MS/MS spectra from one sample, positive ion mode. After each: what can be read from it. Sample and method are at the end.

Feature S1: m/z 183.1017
93.070 9 C7H9+
95.049 11 C6H7O+
95.086 18 C7H11+
97.065 11 C6H9O+
99.044 53 C5H7O2+
109.065 16 C7H9O+
109.101 11 C8H13+
119.086 11 C9H11+
123.044 14 C7H7O2+
123.081 44 C8H11O+
125.060 13 C7H9O2+
127.076 13 C7H11O2+
137.060 30 C8H9O2+
137.096 35 C9H13O+
141.091 10 C8H13O2+
155.086 8
155.107 17 C9H15O2+
165.055 18
165.066 21
165.091 42 C10H13O2+
165.103 16
183.102 100 C10H15O3+ (precursor)
ID: Ion formula C10H15O3+; adduct and structure open. Confidence 1.00. tR 635 s.

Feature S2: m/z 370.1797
74.097 9 C4H12N+
112.112 30 C7H14N+ from *CC1CCCN1CC
129.139 3
155.118 2
242.048 81 C10H12NO4S+ from *C(=O)c1cc(S(=O)(=O)CC)c(N)cc1OC
370.180 100 C17H28N3O4S+ (precursor)
ID: C17H27N3O4S, seen as [M+H]+; assigned to Amisulpride, CCN1CCCC1CNC(=O)c1cc(S(=O)(=O)CC)c(N)cc1OC. Class: Benzene and substituted derivatives. Confidence 0.97. tR 637 s.
Possible structures for C17H27N3O4S [M+H]+ (probability): 0.97 Amisulpride, CCN1CCCC1CNC(=O)c1cc(S(=O)(=O)CC)c(N)cc1OC; 0.03 something else

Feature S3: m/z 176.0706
81.034 1 C5H5O+
108.045 4 C6H6NO+
118.963 1
120.081 1 C8H10N+
126.055 11 C6H8NO2+
133.052 1
143.999 1
146.986 1
147.092 3
148.076 16 C9H10NO+
149.108 1
158.060 1 C10H8NO+
161.010 1
161.982 1
162.013 4
176.071 100 C10H10NO2+ (precursor)
ID: Ion formula C10H10NO2+; adduct and structure open. Confidence 0.99. tR 550 s.

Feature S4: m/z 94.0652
53.039 2 C4H5+
65.039 2 C5H5+
66.047 13
67.054 1 C5H7+
77.039 1 C6H5+
92.058 2
94.065 100 C6H8N+ (precursor)
ID: Ion formula C6H8N+; adduct and structure open. Class: Benzene and substituted derivatives. Confidence 1.00. tR 561 s.

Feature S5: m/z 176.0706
108.045 22 C6H6NO+
126.055 13 C6H8NO2+
140.071 1
148.076 7 C9H10NO+
161.010 1
162.013 1
176.071 100 C10H10NO2+ (precursor)
ID: Ion formula C10H10NO2+; adduct and structure open. Confidence 1.00. tR 601 s.

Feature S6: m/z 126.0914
55.055 3 C4H7+
58.065 10 C3H8N+
69.034 49 C4H5O+
70.065 2
71.049 2
80.050 2 C5H6N+
81.070 1
83.086 2 C6H11+
98.060 5 C5H8NO+
98.097 14 C6H12N+
108.081 1
126.092 100 C7H12NO+ (precursor)
ID: Ion formula C7H12NO+; adduct and structure open. Confidence 1.00. tR 579 s.

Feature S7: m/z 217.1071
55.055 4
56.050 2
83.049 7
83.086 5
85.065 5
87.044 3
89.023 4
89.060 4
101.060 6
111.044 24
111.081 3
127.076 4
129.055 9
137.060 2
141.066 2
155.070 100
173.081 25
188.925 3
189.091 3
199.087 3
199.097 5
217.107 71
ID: No confident match or formula. tR 573 s.

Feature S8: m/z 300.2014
89.060 100 C4H9O2+
107.070 2
133.086 56 C6H13O3+
177.112 12
195.123 3
239.149 3
283.175 8 C12H27O7+
ID: [M+NH4]+ of C12H26O7: Hexaethylene glycol, OCCOCCOCCOCCOCCOCCO, or an isomer much like it. Class: Organooxygen compounds. Confidence 0.94. tR 582 s.
Possible structures for C12H26O7 [M+NH4]+ (probability): 0.47 Hexaethylene glycol, OCCOCCOCCOCCOCCOCCO; 0.53 something else

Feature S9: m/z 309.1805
56.050 11 C3H6N+
72.081 25 C4H10N+ from *CNC(C)C
74.060 12 C3H8NO+
98.097 28 C6H12N+
103.039 5
116.107 100 C6H14NO+ from *CC(O)CNC(C)C
176.994 3
190.086 5 C11H12NO2+
206.118 14
232.097 15 C13H14NO3+
291.170 25 C16H23N2O3+
309.181 85 C16H25N2O4+ (precursor)
ID: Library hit: Diacetolol; C16H24N2O4; [M+H]+; CC(=O)Nc1ccc(OCC(O)CNC(C)C)c(C(C)=O)c1. tR 618 s.

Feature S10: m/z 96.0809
53.039 1
54.034 1
55.055 3 C4H7+
67.054 1
68.050 5 C4H6N+
68.058 1
69.070 5 C5H9+
79.054 35 C6H7+
80.050 1
81.057 7
94.065 2
96.081 100 C6H10N+ (precursor)
ID: Ion formula C6H10N+; adduct and structure open. Confidence 1.00. tR 597 s.

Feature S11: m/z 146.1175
59.026 7
68.945 8
86.097 100 C5H12N+
114.092 8 C6H12NO+
118.065 48
118.073 15
146.118 44 C7H16NO2+ (precursor)
ID: Ion formula C7H16NO2+; adduct and structure open. Class: Carboxylic acids and derivatives. Confidence 1.00. tR 602 s.

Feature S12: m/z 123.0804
55.018 2 C3H3O+
55.055 4 C4H7+
67.054 20 C5H7+
72.937 4
79.054 7 C6H7+
80.050 3
81.034 2 C5H5O+
81.070 35 C6H9+
82.065 2
90.948 3
93.070 4 C7H9+
95.049 15 C6H7O+
95.086 27 C7H11+
96.044 2
104.964 2
105.070 4 C8H9+
106.037 1
106.944 6
108.057 5 C7H8O+•
108.068 2
108.959 3
123.081 100 C8H11O+ (precursor)
ID: Ion formula C8H11O+; adduct and structure open. Class: Phenols. Confidence 1.00. tR 629 s.

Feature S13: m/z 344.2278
87.044 3
89.060 100 C4H9O2+
107.070 2
133.086 65 C6H13O3+
177.112 11 C8H17O4+
327.201 3
ID: [M+NH4]+ of C14H30O8: heptaethylene glycol, OCCOCCOCCOCCOCCOCCOCCO, or an isomer much like it. Class: Organooxygen compounds. Confidence 0.98. tR 624 s.
Possible structures for C14H30O8 [M+NH4]+ (probability): 0.48 heptaethylene glycol, OCCOCCOCCOCCOCCOCCOCCO; 0.52 something else

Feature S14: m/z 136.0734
67.054 3 C5H7+
79.054 3 C6H7+
80.049 4 C5H6N+
91.054 13 C7H7+
93.057 4
93.070 2 C7H9+
94.065 5 C6H8N+
94.073 2
105.034 2 C7H5O+
108.045 5 C6H6NO+
108.081 16 C7H10N+
108.089 3
109.011 3
118.065 6 C8H8N+
121.089 4
136.076 100 C8H10NO+ (precursor)
ID: Ion formula C8H10NO+; adduct and structure open. Confidence 0.92. tR 597 s.

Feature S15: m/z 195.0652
79.054 18 C6H7+
82.065 5
93.070 5 C7H9+
107.086 6 C8H11+
121.065 49 C8H9O+
135.044 100 C8H7O2+
135.081 11
138.066 15
149.060 26 C9H9O2+
149.071 22
149.096 6
153.055 8 C8H9O3+
153.091 4
163.073 11
167.070 31 C9H11O3+
168.066 5
177.055 17 C10H9O3+
177.066 6
177.091 6
177.102 4
181.071 13
195.066 49 C10H11O4+ (precursor)
ID: Ion C10H11O4+, likely [M+H]+ of C10H10O4; structure open. Confidence 0.82. tR 565 s.

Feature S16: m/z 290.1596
69.034 11 C4H5O+
70.065 9 C4H8N+
87.044 2
88.076 48 C4H10NO+
112.076 3
130.086 3
143.070 100 C7H11O3+
148.097 3
185.081 6 C9H13O4+
290.160 12 C13H24NO6+ (precursor)
ID: Ion C13H24NO6+, likely [M+H]+ of C13H23NO6; structure open. Confidence 0.85. tR 606 s.

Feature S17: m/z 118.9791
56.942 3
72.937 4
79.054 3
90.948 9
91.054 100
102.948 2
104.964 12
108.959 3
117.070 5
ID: No annotation. tR 596 s.

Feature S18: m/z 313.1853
57.034 42 C3H5O+
59.049 9 C3H7O+
87.044 4
89.060 58 C4H9O2+
101.060 100 C5H9O2+
107.070 3
119.070 2
133.086 9 C6H13O3+
145.086 24 C7H13O3+
151.097 3
163.097 6 C7H15O4+
207.123 3
299.105 2
ID: Ion C13H29O8+, likely [M+H]+ of C13H28O8; structure open. Class: Glycerolipids. Confidence 1.00. tR 600 s.
Possible structures for C13H28O8 [M+H]+ (probability): 0.13 OCCOCCOCCOCC(O)COCCOCCO (in silico); 0.08 OCCOCCOCCOCC(CO)OCCOCCO; 0.04 OCCOCCOCC(COCCO)OCCOCCO; 0.03 pentaerythritol ethoxylate (3/4 EO/OH), OCCOCC(COCCO)(COCCO)COCCO; 0.72 something else

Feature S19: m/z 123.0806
55.018 1 C3H3O+
55.055 2 C4H7+
57.070 1
67.054 17 C5H7+
69.034 1
72.937 3
79.054 5 C6H7+
80.050 2
81.034 1 C5H5O+
81.070 22 C6H9+
90.948 4
91.054 1
93.070 5 C7H9+
95.049 8 C6H7O+
95.086 28 C7H11+
96.044 1
104.964 2
105.070 4 C8H9+
106.944 3
108.057 2
108.959 3
123.081 100 C8H11O+ (precursor)
ID: Ion C8H11O+, likely [M+H]+ of C8H10O; structure open. Class: Phenols. Confidence 0.96. tR 568 s.
Possible structures for C8H10O [M+H]+ (probability): 0.06 3,4-Xylenol, Cc1ccc(O)cc1C; 0.04 2-Methylbenzyl alcohol, Cc1ccccc1CO; 0.04 2,4-dimethylphenol, Cc1ccc(O)c(C)c1; 0.04 4-Ethylphenol, CCc1ccc(O)cc1; 0.04 2,6-Xylenol, Cc1cccc(C)c1O; 0.78 something else

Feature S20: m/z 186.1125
57.070 13 C4H9+
81.070 22 C6H9+
83.086 19 C6H11+
88.076 18
102.091 11
111.081 11 C7H11O+
123.080 50 C8H11O+
123.117 72
126.055 29
126.092 22
129.986 11
133.101 24
140.071 22
144.002 41
144.998 29
151.076 100 C9H11O2+
158.105 20
168.066 14
168.102 61 C9H14NO2+
171.996 55
172.008 19
186.112 93 C9H16NO3+ (precursor)
ID: Ion formula C9H16NO3+; adduct and structure open. Confidence 1.00. tR 566 s.

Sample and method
MS platform: Q Exactive HF
Material: river surface water
Setting: river, Luxembourg monitoring
Extract: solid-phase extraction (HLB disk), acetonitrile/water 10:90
Method: LC-HRMS Q Exactive HF, positive mode
Study: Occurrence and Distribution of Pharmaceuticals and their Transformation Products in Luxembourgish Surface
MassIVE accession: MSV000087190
